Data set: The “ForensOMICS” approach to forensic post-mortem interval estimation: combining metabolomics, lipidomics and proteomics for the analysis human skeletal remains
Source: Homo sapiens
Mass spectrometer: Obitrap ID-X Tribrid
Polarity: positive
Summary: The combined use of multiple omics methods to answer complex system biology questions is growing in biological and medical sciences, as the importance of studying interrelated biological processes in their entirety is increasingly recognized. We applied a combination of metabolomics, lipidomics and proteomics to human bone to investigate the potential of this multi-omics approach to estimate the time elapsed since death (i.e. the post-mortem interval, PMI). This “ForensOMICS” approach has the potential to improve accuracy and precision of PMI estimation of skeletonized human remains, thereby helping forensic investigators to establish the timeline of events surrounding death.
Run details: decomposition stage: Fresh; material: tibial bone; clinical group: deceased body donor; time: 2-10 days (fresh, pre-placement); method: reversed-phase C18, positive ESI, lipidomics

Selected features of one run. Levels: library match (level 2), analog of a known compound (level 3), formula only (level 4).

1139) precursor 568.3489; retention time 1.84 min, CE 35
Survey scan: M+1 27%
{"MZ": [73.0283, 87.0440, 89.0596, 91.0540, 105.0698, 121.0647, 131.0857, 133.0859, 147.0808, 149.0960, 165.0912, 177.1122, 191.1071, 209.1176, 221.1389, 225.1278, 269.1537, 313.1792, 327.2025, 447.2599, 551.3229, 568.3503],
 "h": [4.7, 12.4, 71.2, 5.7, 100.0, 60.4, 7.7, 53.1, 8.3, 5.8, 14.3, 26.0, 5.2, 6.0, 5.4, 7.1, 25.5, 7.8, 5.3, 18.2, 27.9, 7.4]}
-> Fragments: 105.0698 C8H9+, 89.0596 C4H9O2+. Likely formula C30H46O9 ([M+NH4]+, ion C30H50NO9+).
Ranked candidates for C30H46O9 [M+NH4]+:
  CC(c1ccccc1)c1ccc(OCCOCCOCCOCCOCCOCCOCCOCCO)cc1 (in silico), p=0.10
  other, p=0.90

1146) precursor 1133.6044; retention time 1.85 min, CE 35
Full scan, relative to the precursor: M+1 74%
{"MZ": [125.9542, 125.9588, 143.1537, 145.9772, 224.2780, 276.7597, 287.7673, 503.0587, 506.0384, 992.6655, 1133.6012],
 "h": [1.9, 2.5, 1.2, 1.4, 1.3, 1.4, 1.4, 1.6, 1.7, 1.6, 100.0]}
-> Not annotated.

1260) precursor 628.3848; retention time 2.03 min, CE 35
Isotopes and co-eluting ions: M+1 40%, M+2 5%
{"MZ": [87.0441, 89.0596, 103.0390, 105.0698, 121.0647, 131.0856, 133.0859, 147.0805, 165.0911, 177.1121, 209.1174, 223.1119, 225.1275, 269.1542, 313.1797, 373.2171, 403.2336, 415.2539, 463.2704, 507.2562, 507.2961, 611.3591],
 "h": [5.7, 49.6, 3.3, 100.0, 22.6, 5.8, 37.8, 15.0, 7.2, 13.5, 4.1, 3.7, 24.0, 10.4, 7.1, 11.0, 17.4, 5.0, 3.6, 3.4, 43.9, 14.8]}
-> Fragment formulas: 507.2961 C28H43O8+, 105.0698 C8H9+. Ion formula probably C36H54NO8+.

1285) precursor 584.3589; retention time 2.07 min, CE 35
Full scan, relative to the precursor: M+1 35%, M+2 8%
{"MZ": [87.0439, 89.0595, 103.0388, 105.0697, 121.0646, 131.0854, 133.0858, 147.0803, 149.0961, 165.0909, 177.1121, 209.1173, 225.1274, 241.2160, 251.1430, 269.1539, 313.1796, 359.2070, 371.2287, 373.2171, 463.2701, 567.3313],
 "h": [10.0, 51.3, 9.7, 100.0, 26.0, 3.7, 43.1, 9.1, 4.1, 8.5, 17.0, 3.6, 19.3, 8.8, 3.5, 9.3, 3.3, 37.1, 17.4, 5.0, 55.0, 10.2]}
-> Peaks explained: 463.2701 C26H39O7+, 359.2070 C18H31O7+, 121.0646 C8H9O+, 105.0697 C8H9+. Formula only (level 4): ion C34H50NO7+; adduct uncertain.

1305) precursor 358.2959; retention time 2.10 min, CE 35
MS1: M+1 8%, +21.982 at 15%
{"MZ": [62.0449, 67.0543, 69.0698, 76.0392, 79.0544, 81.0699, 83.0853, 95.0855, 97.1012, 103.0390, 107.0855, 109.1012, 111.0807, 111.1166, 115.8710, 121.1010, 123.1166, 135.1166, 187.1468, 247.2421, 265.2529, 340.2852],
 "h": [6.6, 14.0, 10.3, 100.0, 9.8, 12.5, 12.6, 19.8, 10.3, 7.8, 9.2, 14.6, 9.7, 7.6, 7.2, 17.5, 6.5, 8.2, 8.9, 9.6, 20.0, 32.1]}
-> Fragment formulas: 340.2852 C20H38NO3+, 265.2529 C18H33O+, 76.0392 C2H6NO2+. Composition C20H40NO4+; not identified further.

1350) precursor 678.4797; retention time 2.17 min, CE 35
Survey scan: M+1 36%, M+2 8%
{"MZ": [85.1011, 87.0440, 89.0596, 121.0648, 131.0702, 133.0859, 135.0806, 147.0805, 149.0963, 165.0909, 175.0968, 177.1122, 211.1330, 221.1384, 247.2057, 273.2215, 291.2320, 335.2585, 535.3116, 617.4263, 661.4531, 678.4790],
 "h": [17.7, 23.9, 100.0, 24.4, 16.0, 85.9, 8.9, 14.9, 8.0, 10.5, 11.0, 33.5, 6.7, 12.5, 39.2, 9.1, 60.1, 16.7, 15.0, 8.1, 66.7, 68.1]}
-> Fragments: 661.4531 C35H65O11+, 291.2320 C19H31O2+, 247.2057 C17H27O+, 89.0596 C4H9O2+. Level 3: related to the [M+NH4]+ ion of Nonoxynol-9, CCCCCCCCCc1ccc(OCCOCCOCCOCCOCCOCCOCCOCCOCCO)cc1, with +C2H4O (+44.0262 Da). Formula C35H64O11, [M+NH4]+. The formula is firmer than the structure.

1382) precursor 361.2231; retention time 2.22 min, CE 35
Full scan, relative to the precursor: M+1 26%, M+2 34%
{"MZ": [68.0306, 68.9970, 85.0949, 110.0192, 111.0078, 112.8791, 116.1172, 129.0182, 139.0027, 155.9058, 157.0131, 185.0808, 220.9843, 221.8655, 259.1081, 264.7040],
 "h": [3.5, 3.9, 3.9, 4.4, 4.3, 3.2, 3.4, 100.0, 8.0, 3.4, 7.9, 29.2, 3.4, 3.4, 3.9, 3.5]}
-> Assigned ions: 185.0808 C9H13O4+, 157.0131 C6H5O5+, 129.0182 C5H5O4+, 111.0078 C5H3O3+. [M+H]+ of Tributyl citrate (C18H32O7); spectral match. CCCCOC(=O)CC(O)(CC(=O)OCCCC)C(=O)OCCCC

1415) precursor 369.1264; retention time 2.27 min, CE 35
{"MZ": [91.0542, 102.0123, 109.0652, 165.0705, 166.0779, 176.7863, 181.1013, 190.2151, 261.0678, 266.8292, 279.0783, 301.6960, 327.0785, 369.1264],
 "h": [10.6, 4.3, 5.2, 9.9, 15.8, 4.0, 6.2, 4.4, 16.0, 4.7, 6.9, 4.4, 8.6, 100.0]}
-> Assigned ions: 261.0678 C14H14O3P+, 165.0705 C13H9+, 91.0542 C7H7+. Composition C21H22O4P+; not identified further. Class: Organic phosphoric acids and derivatives.

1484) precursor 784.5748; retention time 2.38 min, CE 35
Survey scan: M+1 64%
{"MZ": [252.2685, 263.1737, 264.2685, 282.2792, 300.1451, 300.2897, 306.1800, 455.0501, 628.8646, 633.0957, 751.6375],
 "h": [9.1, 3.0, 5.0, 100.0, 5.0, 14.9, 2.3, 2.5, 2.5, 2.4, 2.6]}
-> Not annotated.

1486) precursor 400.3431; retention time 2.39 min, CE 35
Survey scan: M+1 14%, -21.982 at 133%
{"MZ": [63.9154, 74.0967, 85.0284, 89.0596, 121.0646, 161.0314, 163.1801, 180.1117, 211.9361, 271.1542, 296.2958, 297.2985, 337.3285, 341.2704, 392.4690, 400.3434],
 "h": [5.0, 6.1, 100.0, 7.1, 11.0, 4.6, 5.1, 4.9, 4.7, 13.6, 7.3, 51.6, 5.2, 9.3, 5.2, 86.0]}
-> Assigned ions: 121.0646 C8H9O+, 85.0284 C4H5O2+. Composition C23H46NO4+; not identified further.

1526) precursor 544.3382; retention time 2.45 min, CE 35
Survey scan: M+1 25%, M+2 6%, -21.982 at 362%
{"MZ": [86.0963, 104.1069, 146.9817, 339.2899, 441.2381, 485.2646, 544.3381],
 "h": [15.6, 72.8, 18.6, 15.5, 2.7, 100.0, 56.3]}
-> Neutral losses: C3H9N (trimethylamine) to 485.2646. Characteristic ions: 104.1069 choline. [M+Na]+ of LPC 18:1, C26H52NO7P; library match, given at the level the spectrum supports.

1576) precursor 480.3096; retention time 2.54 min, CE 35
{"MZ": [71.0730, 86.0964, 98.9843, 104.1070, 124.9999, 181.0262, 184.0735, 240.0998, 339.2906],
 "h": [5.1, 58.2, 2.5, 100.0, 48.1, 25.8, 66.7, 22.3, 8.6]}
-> Main product ions: 184.0735 C5H15NO4P+, 104.1070 C5H14NO+. Composition C23H47NO7P+; not identified further.

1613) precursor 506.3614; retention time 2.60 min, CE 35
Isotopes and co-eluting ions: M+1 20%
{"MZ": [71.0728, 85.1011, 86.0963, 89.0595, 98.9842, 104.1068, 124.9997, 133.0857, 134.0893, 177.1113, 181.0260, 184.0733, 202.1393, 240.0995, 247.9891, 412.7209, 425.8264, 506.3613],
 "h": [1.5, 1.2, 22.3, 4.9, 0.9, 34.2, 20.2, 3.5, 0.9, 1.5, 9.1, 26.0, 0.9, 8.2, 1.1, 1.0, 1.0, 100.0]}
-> Fragment formulas: 184.0733 C5H15NO4P+, 104.1068 C5H14NO+, 86.0963 C5H12N+. Lipid LPC O-18:2 (C26H52NO6P, [M+H]+); chains and positions are not fixed.

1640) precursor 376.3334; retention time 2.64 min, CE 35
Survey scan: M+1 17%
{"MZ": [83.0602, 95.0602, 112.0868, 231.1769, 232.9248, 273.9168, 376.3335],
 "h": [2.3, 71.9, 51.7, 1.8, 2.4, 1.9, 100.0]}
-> Fragments: 112.0868 C5H10N3+, 95.0602 C5H7N2+. Likely formula C23H41N3O ([M+H]+, ion C23H42N3O+).

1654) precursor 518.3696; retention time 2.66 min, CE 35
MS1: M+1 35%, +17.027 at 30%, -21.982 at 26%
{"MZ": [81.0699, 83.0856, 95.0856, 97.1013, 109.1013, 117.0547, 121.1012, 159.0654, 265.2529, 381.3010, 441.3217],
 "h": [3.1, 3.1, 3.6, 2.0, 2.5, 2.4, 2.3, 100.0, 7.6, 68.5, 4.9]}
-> Fragments: 441.3217 C25H45O6+, 381.3010 C23H41O4+, 265.2529 C18H33O+, 159.0654 C7H11O4+. Composition C27H52NO8+; not identified further.

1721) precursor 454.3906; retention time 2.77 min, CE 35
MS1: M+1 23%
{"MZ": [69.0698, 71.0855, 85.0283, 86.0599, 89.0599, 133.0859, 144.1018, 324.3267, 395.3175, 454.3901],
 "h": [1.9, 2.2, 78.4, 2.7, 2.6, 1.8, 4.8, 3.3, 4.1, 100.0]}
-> Assigned ions: 144.1018 C7H14NO2+, 85.0283 C4H5O2+. acylcarnitine; CAR 20:1; C27H51NO4; [M+H]+.

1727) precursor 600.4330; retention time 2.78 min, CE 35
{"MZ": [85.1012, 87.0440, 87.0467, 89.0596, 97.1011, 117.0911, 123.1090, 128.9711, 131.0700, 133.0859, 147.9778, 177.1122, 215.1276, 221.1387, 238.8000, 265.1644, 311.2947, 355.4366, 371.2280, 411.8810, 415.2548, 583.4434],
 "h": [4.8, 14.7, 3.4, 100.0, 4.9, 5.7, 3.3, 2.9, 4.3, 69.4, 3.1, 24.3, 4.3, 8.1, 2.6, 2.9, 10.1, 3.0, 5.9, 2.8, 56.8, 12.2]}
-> Assigned ions: 415.2548 C18H39O10+, 89.0596 C4H9O2+. Likely formula C29H58O11 ([M+NH4]+, ion C29H62NO11+).
Ranked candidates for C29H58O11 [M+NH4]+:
  CCCCCCCCCCCOCCOCCOCCOCCOCCOCCOCCOCCOCC(=O)O (in silico), p=0.15
  CCCCCCCCCCC(=O)OCCOCCOCCOCCOCCOCCOCCOCCOCCO (in silico), p=0.04
  other, p=0.81

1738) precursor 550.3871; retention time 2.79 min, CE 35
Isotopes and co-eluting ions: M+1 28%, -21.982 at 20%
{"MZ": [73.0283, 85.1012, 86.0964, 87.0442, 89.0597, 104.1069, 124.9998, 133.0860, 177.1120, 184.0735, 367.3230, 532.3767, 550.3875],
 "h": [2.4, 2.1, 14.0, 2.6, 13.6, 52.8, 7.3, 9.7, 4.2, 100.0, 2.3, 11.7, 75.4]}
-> Main product ions: 532.3767 C28H55NO6P+, 184.0735 C5H15NO4P+, 104.1069 C5H14NO+, 86.0964 C5H12N+. LPC 20:1, C28H56NO7P, [M+H]+; lysophosphatidylcholine by its class-specific fragments.

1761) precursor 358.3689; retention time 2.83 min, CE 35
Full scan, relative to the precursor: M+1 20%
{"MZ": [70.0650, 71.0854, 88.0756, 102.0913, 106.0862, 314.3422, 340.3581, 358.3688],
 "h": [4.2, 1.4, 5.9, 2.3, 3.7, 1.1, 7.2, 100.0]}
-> Main product ions: 340.3581 C22H46NO+, 88.0756 C4H10NO+, 70.0650 C4H8N+. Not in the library, but it fragments like Lauryldiethanolamine (CCCCCCCCCCCCN(CCO)CCO) offset by +84.0939 = +C6H12. Formula C22H47NO2, [M+H]+. Treat the relationship as a lead only.

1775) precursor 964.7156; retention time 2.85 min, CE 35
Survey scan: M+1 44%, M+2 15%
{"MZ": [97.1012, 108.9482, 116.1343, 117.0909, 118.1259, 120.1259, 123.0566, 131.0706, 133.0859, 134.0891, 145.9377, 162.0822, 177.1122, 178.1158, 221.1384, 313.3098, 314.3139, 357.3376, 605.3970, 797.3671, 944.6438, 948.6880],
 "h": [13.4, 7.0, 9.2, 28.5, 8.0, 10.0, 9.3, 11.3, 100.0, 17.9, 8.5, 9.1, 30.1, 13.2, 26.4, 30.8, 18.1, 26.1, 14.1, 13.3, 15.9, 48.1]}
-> Fragment formulas: 313.3098 C20H41O2+, 177.1122 C8H17O4+, 117.0909 C6H13O2+. Likely formula C48H98O17 ([M+NH4]+, ion C48H102NO17+). Class: Organooxygen compounds.
Ranked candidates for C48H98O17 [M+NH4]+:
  CCCCCCCCCCCCCCCCOCCOCCOCCOCCOCCOCCOCCOCCOCCOCCOCCOCCOCCOCCOCCOCCO, p=0.49
  other, p=0.51

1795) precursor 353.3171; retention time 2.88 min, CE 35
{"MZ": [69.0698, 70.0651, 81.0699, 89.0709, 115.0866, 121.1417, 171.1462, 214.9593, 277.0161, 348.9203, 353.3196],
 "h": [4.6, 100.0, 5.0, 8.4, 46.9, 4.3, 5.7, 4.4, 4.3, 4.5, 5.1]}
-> Fragment formulas: 115.0866 C5H11N2O+, 89.0709 C3H9N2O+, 70.0651 C4H8N+. Composition C21H41N2O2+; not identified further.

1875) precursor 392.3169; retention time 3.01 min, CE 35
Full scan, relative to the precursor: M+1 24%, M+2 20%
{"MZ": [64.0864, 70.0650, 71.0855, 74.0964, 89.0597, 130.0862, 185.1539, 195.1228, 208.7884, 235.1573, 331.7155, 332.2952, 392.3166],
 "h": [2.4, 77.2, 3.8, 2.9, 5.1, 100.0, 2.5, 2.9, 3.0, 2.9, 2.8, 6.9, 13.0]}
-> Peaks explained: 332.2952 C22H38NO+, 130.0862 C6H12NO2+, 70.0650 C4H8N+. Formula C24H41NO3 ([M+H]+), rings plus double bonds: 5. No structure assigned.

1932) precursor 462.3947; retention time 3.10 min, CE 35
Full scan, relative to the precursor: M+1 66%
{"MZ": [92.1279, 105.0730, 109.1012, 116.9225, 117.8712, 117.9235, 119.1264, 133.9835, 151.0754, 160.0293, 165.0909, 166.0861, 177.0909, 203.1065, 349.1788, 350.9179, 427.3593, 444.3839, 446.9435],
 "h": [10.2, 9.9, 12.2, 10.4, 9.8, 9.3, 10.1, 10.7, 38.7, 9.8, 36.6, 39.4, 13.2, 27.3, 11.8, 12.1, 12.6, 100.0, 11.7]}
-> Fragment formulas: 444.3839 C29H50NO2+, 166.0861 C9H12NO2+, 165.0909 C10H13O2+, 151.0754 C9H11O2+. Composition C29H52NO3+; not identified further.

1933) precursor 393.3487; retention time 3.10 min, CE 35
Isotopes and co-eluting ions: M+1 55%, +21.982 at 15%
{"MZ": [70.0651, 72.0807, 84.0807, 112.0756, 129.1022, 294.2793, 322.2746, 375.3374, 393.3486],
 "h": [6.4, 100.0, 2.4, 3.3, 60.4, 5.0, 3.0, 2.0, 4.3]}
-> Fragment formulas: 129.1022 C6H13N2O+, 72.0807 C4H10N+, 70.0651 C4H8N+. Ion C24H45N2O2+; neutral C24H44N2O2, RDBE 4; structure open.

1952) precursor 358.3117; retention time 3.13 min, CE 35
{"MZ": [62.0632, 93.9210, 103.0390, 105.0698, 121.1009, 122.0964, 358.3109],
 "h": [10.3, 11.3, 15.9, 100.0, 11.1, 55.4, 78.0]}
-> Fragments: 122.0964 C8H12N+, 105.0698 C8H9+. Likely formula C24H39NO ([M+H]+, ion C24H40NO+).
